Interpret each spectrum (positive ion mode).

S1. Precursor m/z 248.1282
80.0496   0.022, 86.0599   0.027,
94.0650   0.064 = C6H8N+, 95.0728   0.237,
108.0440   0.032, 122.0600   0.255 = C7H8NO+,
123.0678   0.300 = C7H9NO+•, 137.0601   0.021,
150.0550   0.197 = C8H8NO2+ (loss of C6H10O), 151.0628   1.000 = C8H9NO2+•
Assignment: Ion C14H18NO3+, likely [M+H]+ of C14H17NO3; structure open. Estimated probability 0.86. tR 3.7 min.
Candidates for C14H17NO3 [M+H]+, with the chance of each: Cc1ncc2c(c1O)C(C1CCCCC1=O)OC2 0.28; C#CCOc1c(C)ncc2c1COC(C)(C)OC2 0.05; none of these 0.67

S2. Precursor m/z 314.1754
58.0649   1.000 = C3H8N+, 107.0488   0.563 = C7H7O+,
121.0646   0.117 = C8H9O+, 137.0593   0.063 = C8H9O2+,
143.0493   0.109 = C10H7O+, 145.0650   0.069 = C10H9O+,
175.0749   0.081 = C11H11O2+, 177.0914   0.064 = C11H13O2+,
188.0606   0.053, 206.1170   0.059 = C12H16NO2+
Assignment: Ion formula C19H24NO3+; adduct and structure open. Likely class: Isoquinolines and derivatives. Estimated probability 1.00. tR 3.7 min.
Candidates for C19H24NO3 [M]+, with the chance of each: Lotusine, COc1cc2c(cc1O)CC[N+](C)(C)C2Cc1ccc(O)cc1 0.06; Oblongine, COc1ccc2c(c1O)C(Cc1ccc(O)cc1)[N+](C)(C)CC2 0.06; none of these 0.88

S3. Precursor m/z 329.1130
84.0802   0.041 = C5H10N+, 121.1006   0.080 = C9H13+,
137.0598   0.031, 164.0339   0.324 = C8H6NO3+,
166.0497   0.111 = C8H8NO3+, 208.8831   0.033,
237.0660   0.162 = C14H9N2O2+ (loss of C3H8O3), 255.0766   0.058 = C14H11N2O3+ (loss of C3H6O2),
256.0597   0.039, 256.0841   0.622 = C14H12N2O3+•,
265.0606   1.000 = C15H9N2O3+ (loss of C2H8O2), 265.0862   0.029,
310.7249   0.030
Assignment: Best formula C17H16N2O5 as [M+H]+; not identified further. tR 3.3 min.

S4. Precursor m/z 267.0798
57.0698   0.049 = C4H9+, 81.0696   0.041 = C6H9+,
95.0856   0.042 = C7H11+, 160.0745   0.032,
161.0269   0.028, 162.0369   0.037,
178.0321   0.099 = C9H8NOS+ (loss of C3H7NO2), 179.0400   0.109 = C9H9NOS+•,
190.0322   0.426 = C10H8NOS+ (loss of C2H7NO2), 191.0397   1.000 = C10H9NOS+•,
208.0664   0.059, 250.0768   0.190 = C12H14N2O2S+•
Assignment: Level 4: C12H14N2O3S | [M+H]+. tR 3.4 min.

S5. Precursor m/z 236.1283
58.0648   0.072 = C3H8N+, 146.0359   0.057,
146.0958   0.021, 147.0437   0.080 = C9H7O2+ (loss of C4H11NO),
161.0831   0.104 = C10H11NO+•, 162.0310   0.059,
162.0547   0.042 = C9H8NO2+ (loss of C4H10O), 162.0910   0.151 = C10H12NO+ (loss of C3H6O2),
165.0542   0.053 = C9H9O3+ (loss of C4H9N), 174.0919   0.026,
175.0755   0.043 = C11H11O2+ (loss of C2H7NO), 180.1012   0.023,
189.0782   0.062, 190.0861   0.403 = C11H12NO2+ (loss of C2H6O),
190.1224   0.221 = C12H16NO+ (loss of CH2O2), 191.0582   0.026,
191.0939   0.531 = C11H13NO2+•, 192.0652   0.449 = C10H10NO3+ (loss of C3H8),
206.0813   0.025, 207.0889   0.311 = C11H13NO3+•,
208.0971   0.022, 218.1178   0.113 = C13H16NO2+ (loss of H2O),
220.0968   1.000 = C12H14NO3+ (loss of CH4), 221.1047   0.771 = C12H15NO3+•,
236.1283   0.215 = C13H18NO3+ precursor
Assignment: Ion formula C13H18NO3+; adduct and structure open. Estimated probability 0.98. tR 3.5 min.

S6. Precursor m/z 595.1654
295.0609   0.325, 307.0608   0.295 = C18H11O5+,
321.0768   0.046, 323.0556   0.051 = C18H11O6+,
325.0713   1.000 = C18H13O6+, 335.0930   0.045,
337.0714   0.580 = C19H13O6+, 347.0913   0.050,
349.0710   0.356, 351.0866   0.075 = C20H15O6+,
355.0822   0.260, 361.0708   0.183,
363.0862   0.040, 365.1027   0.098 = C21H17O6+,
367.0793   0.043 = C20H15O7+, 375.0869   0.078,
379.0823   0.843, 389.1052   0.035,
391.0822   0.370, 393.0976   0.051,
403.0821   0.353, 409.0932   0.408,
415.0864   0.044, 421.0930   0.320,
427.1025   0.215 = C22H19O9+, 439.1028   0.223,
445.0952   0.077 = C18H21O13+, 457.1117   0.165 = C23H21O10+,
463.1045   0.132, 475.1039   0.062,
481.1152   0.106, 487.1029   0.060,
493.1154   0.047, 505.1147   0.061,
523.1248   0.047, 541.1346   0.038
Assignment: C27H30O15, seen as [M+H]+. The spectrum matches Vicenin 2, c1c(-c2ccc(O)cc2)oc2c(C3OC(CO)C(O)C(O)C3O)c(O)c(C3OC(CO)C(O)C(O)C3O)c(O)c2c1=O (MSI level 2). (Phenylpropanoids and polyketides / Flavonoids). tR 3.7 min.

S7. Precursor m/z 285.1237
91.0540   0.045 = C7H7+, 119.0493   0.046 = C8H7O+,
123.0438   1.000 = C7H7O2+, 146.0600   0.723 = C9H8NO+,
148.0388   0.044 = C8H6NO2+, 149.0474   0.035,
222.0916   0.082 = C15H12NO+ (loss of CH5NO2), 240.1037   0.037,
250.0870   0.089, 268.0976   0.134
Assignment: Ion formula C16H17N2O3+; adduct and structure open. Estimated probability 0.97. tR 3.5 min.

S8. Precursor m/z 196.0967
51.9397   0.236, 55.0176   0.132 = C3H3O+,
55.0540   0.240 = C4H7+, 67.9345   0.086,
72.9368   0.306, 79.0539   0.387 = C6H7+,
80.0491   0.119 = C5H6N+, 81.0695   0.119 = C6H9+,
83.0488   0.549 = C5H7O+, 85.9451   0.102,
90.9474   0.166, 91.0540   0.074 = C7H7+,
95.0488   0.271 = C6H7O+, 97.0282   0.188 = C5H5O2+ (loss of C5H9NO),
104.0491   0.213 = C7H6N+ (loss of C3H8O3), 105.0696   0.483 = C8H9+ (loss of C2H5NO3),
107.0488   1.000 = C7H7O+ (loss of C3H7NO2), 113.9634   0.105,
115.0540   0.088 = C9H7+ (loss of CH7NO3), 116.9659   0.238,
122.0598   0.268 = C7H8NO+ (loss of C3H6O2), 123.0438   0.950 = C7H7O2+ (loss of C3H7NO),
125.0230   0.543 = C6H5O3+ (loss of C4H9N), 130.9817   0.431,
131.9514   0.076, 132.0442   0.409 = C8H6NO+ (loss of C2H8O2),
133.0285   0.076 = C8H5O2+ (loss of C2H9NO), 133.0646   0.303 = C9H9O+ (loss of CH5NO2),
135.0439   0.500 = C8H7O2+ (loss of C2H7NO), 140.0466   0.093,
144.9972   0.146, 150.0549   0.086 = C8H8NO2+ (loss of C2H6O),
151.0387   0.187 = C8H7O3+ (loss of C2H7N), 153.0545   0.860 = C8H9O3+ (loss of C2H5N),
161.0597   0.087 = C10H9O2+ (loss of H2O + NH3), 167.0580   0.096
Assignment: Ion formula C10H14NO3+; adduct and structure open. Estimated probability 1.00. tR 3.5 min.

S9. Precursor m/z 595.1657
121.0278   0.654, 163.0382   0.212,
231.0277   0.084, 247.0598   0.087,
259.0589   0.080, 261.0389   0.140,
271.0594   0.097, 273.0398   0.080,
283.0598   0.099, 285.0401   0.127,
291.0498   0.137, 295.0602   0.472 = C17H11O5+,
307.0595   0.301 = C18H11O5+, 313.0709   0.158 = C17H13O6+,
315.0497   0.107, 325.0699   1.000 = C18H13O6+,
327.0498   0.183, 337.0695   0.737 = C19H13O6+,
345.0591   0.102, 349.0697   0.398,
351.0868   0.087 = C20H15O6+, 355.0804   0.228 = C19H15O7+,
361.0699   0.192, 363.0773   0.098,
365.1005   0.078 = C21H17O6+, 375.0795   0.086,
379.0808   0.680, 391.0808   0.439,
393.0889   0.099, 403.0804   0.396,
409.0911   0.307, 421.0914   0.262,
427.0984   0.160, 439.1002   0.174,
457.1039   0.090, 481.1121   0.076 = C25H21O10+
Assignment: Level 3: C27H30O15 | [M+H]+ | Vicenin 2 or isomer | C1(O)C(O)C(CO)OC(c2c(O)c(C3OC(CO)C(O)C(O)C3O)c(O)c3c(=O)cc(-c4ccc(O)cc4)oc23)C1O. (Phenylpropanoids and polyketides > Flavonoids). tR 3.3 min.

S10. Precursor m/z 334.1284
173.0596   0.065 = C11H9O2+, 183.0445   0.177 = C12H7O2+,
219.0660   0.060, 225.0554   0.268,
226.0647   0.063, 229.0500   1.000 = C13H9O4+,
271.0610   0.358
Assignment: Ion formula C17H20NO6+; adduct and structure open. Estimated probability 0.94. tR 3.4 min.

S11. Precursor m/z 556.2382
85.0283   0.042 = C4H5O2+, 103.0539   0.023,
129.0697   0.044 = C10H9+, 131.0488   0.079 = C9H7O+,
137.0595   1.000 = C8H9O2+, 143.0484   0.026 = C10H7O+,
151.0377   0.022, 153.0544   0.110 = C8H9O3+,
157.0645   0.224 = C11H9O+, 161.0593   0.028 = C10H9O2+,
163.0752   0.153 = C10H11O2+, 174.0676   0.023,
175.0753   0.375 = C11H11O2+, 187.0753   0.354 = C12H11O2+,
189.0909   0.530 = C12H13O2+, 207.1015   0.027 = C12H15O3+,
217.0862   0.127 = C13H13O3+, 231.0816   0.022,
239.0710   0.023, 247.0755   0.028 = C17H11O2+,
251.1062   0.035 = C17H15O2+, 259.0755   0.034 = C18H11O2+,
263.1066   0.072 = C18H15O2+, 270.0883   0.063,
271.0961   0.040 = C16H15O4+, 272.1040   0.020,
276.0774   0.022, 279.1024   0.086,
283.0969   0.045 = C17H15O4+, 291.1020   0.201 = C19H15O3+,
296.1043   0.032, 308.1053   0.025,
311.1282   0.234, 323.1277   0.244,
341.1384   0.045
Assignment: Level 2: C26H34O12 | [M+NH4]+ | COc1cc(C(O)C2COC(c3ccc(OC4OC(CO)C(O)C(O)C4O)c(OC)c3)C2CO)ccc1O No standard was run, so an isomer is possible. Compound class: Lignans, neolignans and related compounds > Lignan glycosides. tR 3.3 min.

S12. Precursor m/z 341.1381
91.0541   0.023, 109.0648   0.033,
129.0695   0.072 = C10H9+, 131.0489   0.027,
133.0284   0.039, 137.0596   1.000 = C8H9O2+,
143.0855   0.027, 151.0385   0.029,
151.0752   0.051 = C9H11O2+, 157.0648   0.077 = C11H9O+,
163.0753   0.072 = C10H11O2+, 165.0547   0.048 = C9H9O3+,
171.0810   0.039, 174.0676   0.081,
175.0758   0.060 = C11H11O2+, 187.0754   0.351 = C12H11O2+,
189.0910   0.177 = C12H13O2+, 199.0755   0.072 = C13H11O2+,
203.0862   0.041, 211.0750   0.036,
217.0866   0.107, 219.0809   0.061 = C16H11O+,
231.0811   0.104, 247.0758   0.034,
248.0834   0.061, 251.1068   0.067 = C17H15O2+ (loss of C3H6O3),
259.0753   0.036, 263.1068   0.088 = C18H15O2+ (loss of C2H6O3),
265.0855   0.023, 270.0891   0.055,
276.0795   0.039, 277.0871   0.024,
279.1021   0.055 = C18H15O3+ (loss of C2H6O2), 291.1023   0.107,
293.0807   0.024, 296.1048   0.044
Assignment: Ion formula C20H21O5+; adduct and structure open. Estimated probability 1.00. tR 3.3 min.

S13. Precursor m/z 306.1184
61.0237   0.042, 67.0541   0.134 = C5H7+,
69.0699   0.097 = C5H9+, 70.0286   0.227 = C3H4NO+,
73.0282   0.229 = C3H5O2+, 74.0232   0.039,
85.0646   0.119 = C5H9O+, 86.0962   0.081 = C5H12N+,
90.0548   0.129 = C3H8NO2+, 95.0489   0.152 = C6H7O+,
98.0235   0.258 = C4H4NO2+, 100.0391   0.055 = C4H6NO2+,
113.0598   0.134 = C6H9O2+, 116.0341   0.466 = C4H6NO3+,
124.0756   0.589 = C7H10NO+, 142.0862   0.628 = C7H12NO2+,
147.8497   0.037, 163.8647   0.037,
166.0860   0.064 = C9H12NO2+, 184.0969   0.361 = C9H14NO3+,
189.0862   0.042, 202.1075   1.000 = C9H16NO4+,
202.1276   0.070, 220.0362   0.044,
235.0602   0.077 = C12H11O5+ (loss of H9NO3)
Assignment: Ion formula C12H20NO8+; adduct and structure open. Likely class: Carboxylic acids and derivatives. Estimated probability 0.99. tR 3.4 min.

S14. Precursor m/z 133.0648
55.0177   0.108 = C3H3O+ (loss of C6H6), 55.9343   0.028,
72.9370   0.079, 73.9372   0.052,
79.0540   0.416 = C6H7+ (loss of C3H2O), 90.9475   0.048,
91.0539   0.036, 95.0490   0.130 = C6H7O+ (loss of C3H2),
103.0541   0.203 = C8H7+ (loss of CH2O), 105.0697   1.000 = C8H9+ (loss of CO),
107.0492   0.039, 115.0539   0.055 = C9H7+ (loss of H2O),
133.0647   0.244 = C9H9O+ precursor
Assignment: Ion C9H9O+, likely [M+H]+ of C9H8O; structure open. Estimated probability 0.70. tR 3.5 min.
Candidates for C9H8O [M+H]+, with the chance of each: 6-methyl-1-benzofuran, Cc1ccc2ccoc2c1 0.04; 4-Methylbenzofuran, Cc1cccc2occc12 0.03; 5-methyl-1-benzofuran, Cc1ccc2occc2c1 0.03; none of these 0.90

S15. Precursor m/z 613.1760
121.0282   1.000 = C7H5O2+, 163.0389   0.308 = C9H7O3+,
217.0498   0.096 = C12H9O4+, 219.0288   0.105 = C11H7O5+,
231.0287   0.099 = C12H7O5+, 243.0287   0.087 = C13H7O5+,
247.0601   0.093 = C13H11O5+, 249.0394   0.071 = C12H9O6+,
259.0598   0.139 = C14H11O5+, 261.0392   0.275 = C13H9O6+,
271.0604   0.104 = C15H11O5+, 273.0395   0.127 = C14H9O6+,
285.0395   0.211 = C15H9O6+, 291.0499   0.208 = C14H11O7+,
295.0604   0.127 = C17H11O5+, 301.0706   0.076 = C16H13O6+,
303.0497   0.151 = C15H11O7+, 307.0602   0.086 = C18H11O5+,
313.0706   0.099 = C17H13O6+, 315.0496   0.102 = C16H11O7+,
321.0604   0.131 = C15H13O8+, 325.0702   0.211 = C18H13O6+,
327.0498   0.170 = C17H11O7+, 337.0700   0.176 = C19H13O6+,
339.0687   0.152, 345.0599   0.170 = C17H13O8+,
349.0715   0.120, 355.0807   0.080 = C19H15O7+,
357.0603   0.071 = C18H13O8+, 363.0717   0.104 = C17H15O9+,
375.0722   0.085, 379.0811   0.158,
391.0808   0.096, 393.0818   0.074 = C18H17O10+,
405.0819   0.072 = C19H17O10+, 409.0909   0.098
Assignment: Ion C27H33O16+, likely [M+H]+ of C27H32O16; structure open. Estimated probability 0.97. tR 3.3 min.
Candidates for C27H32O16 [M+H]+, with the chance of each: O=C(CC(=O)c1c(O)c(C2OC(CO)C(O)C(O)C2O)c(O)c(C2OC(CO)C(O)C(O)C2O)c1O)c1ccc(O)cc1 0.48; O=C1CC(O)(c2ccc(O)cc2)Oc2c1c(O)c(C1OC(CO)C(O)C(O)C1O)c(O)c2C1OC(CO)C(O)C(O)C1O 0.11; none of these 0.41

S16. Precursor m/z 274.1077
91.8993   0.046, 93.0693   0.088 = C7H9+,
121.0646   1.000 = C8H9O+, 137.0232   0.490 = C7H5O3+
Assignment: Ion formula C15H16NO4+; adduct and structure open. Estimated probability 1.00. tR 3.7 min.

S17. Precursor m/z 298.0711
65.0384   0.030, 91.0538   1.000 = C7H7+,
106.0287   0.023, 119.0489   0.418 = C8H7O+,
120.0568   0.034, 122.0237   0.021,
137.0595   0.334, 150.0184   0.167 = C7H4NO3+,
151.0260   0.056, 152.0340   0.036,
162.0184   0.664, 164.0342   0.024,
169.0377   0.024, 178.0135   0.026,
180.0292   0.040 = C8H6NO4+, 196.0753   0.034,
224.0713   0.054, 242.0806   0.043 = C14H12NO3+ (loss of C2O2),
252.0662   0.027, 270.0764   0.060 = C15H12NO4+ (loss of CO),
298.0716   0.077 = C16H12NO5+ precursor
Assignment: Ion formula C16H12NO5+; adduct and structure open. Estimated probability 0.96. tR 3.3 min.

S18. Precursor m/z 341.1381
109.0647   0.033, 122.0362   0.023,
129.0695   0.077 = C10H9+, 131.0493   0.031,
133.0282   0.036, 137.0595   1.000 = C8H9O2+,
151.0751   0.053 = C9H11O2+, 157.0648   0.073 = C11H9O+,
163.0753   0.051 = C10H11O2+, 165.0546   0.024,
174.0676   0.167 = C11H10O2+•, 175.0754   0.055 = C11H11O2+,
187.0754   0.486 = C12H11O2+, 188.0825   0.025,
189.0910   0.235 = C12H13O2+, 199.0752   0.068 = C13H11O2+,
203.0852   0.046 = C16H11+, 211.0760   0.027,
217.0862   0.198 = C13H13O3+, 219.0807   0.062 = C16H11O+,
231.0813   0.085, 236.0826   0.023,
247.0751   0.050 = C17H11O2+ (loss of C3H10O3), 248.0835   0.060,
251.1070   0.059 = C17H15O2+ (loss of C3H6O3), 259.0762   0.023,
261.0916   0.023, 263.1068   0.096 = C18H15O2+ (loss of C2H6O3),
264.0782   0.022, 271.0975   0.028,
276.0790   0.041, 279.1018   0.088 = C18H15O3+ (loss of C2H6O2),
291.1021   0.088 = C19H15O3+ (loss of CH6O2), 293.0806   0.025,
296.1049   0.061, 323.1288   0.022
Assignment: Ion formula C20H21O5+; adduct and structure open. Estimated probability 1.00. tR 3.7 min.

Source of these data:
Organism or sample type: Piper
Mass spectrometer: Orbitrap ID-X
Preparation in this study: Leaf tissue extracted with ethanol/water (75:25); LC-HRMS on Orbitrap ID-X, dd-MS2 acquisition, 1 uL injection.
Sample: material: leaf; method: LC-HRMS Orbitrap ID-X, dd-MS2, 1 uL injection; extract: ethanol/water 75:25
Project: Piper Plants LC-HRMS Screening
